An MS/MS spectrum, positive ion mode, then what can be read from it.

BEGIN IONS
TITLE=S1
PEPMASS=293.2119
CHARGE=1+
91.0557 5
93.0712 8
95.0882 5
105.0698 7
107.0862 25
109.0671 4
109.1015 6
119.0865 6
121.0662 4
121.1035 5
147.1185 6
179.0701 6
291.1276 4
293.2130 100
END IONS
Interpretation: Best ion formula, uncertain: C18H29O3+. Retention 6.6 min.
Peak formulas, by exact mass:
91.0557: C7H7+
93.0712: C7H9+
105.0698: C8H9+ (loss of C10H20O3)
107.0862: C8H11+ (loss of C10H18O3)
109.0671: C7H9O+ (loss of C11H20O2)
109.1015: C8H13+ (loss of C10H16O3)
119.0865: C9H11+ (loss of C9H18O3)
121.0662: C8H9O+ (loss of C10H20O2)
121.1035: C9H13+ (loss of C9H16O3)
147.1185: C11H15+ (loss of C7H14O3)
179.0701: C10H11O3+ (loss of C8H18)
293.2130: C18H29O3+ precursor

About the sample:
Species named by the depositors: Homo sapiens
MS platform: maXis
Method: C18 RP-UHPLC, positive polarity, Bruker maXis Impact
Extract: ethanol
Material: eggplant
Title: CIAO C18-LC-MS/MS Positive Polarity
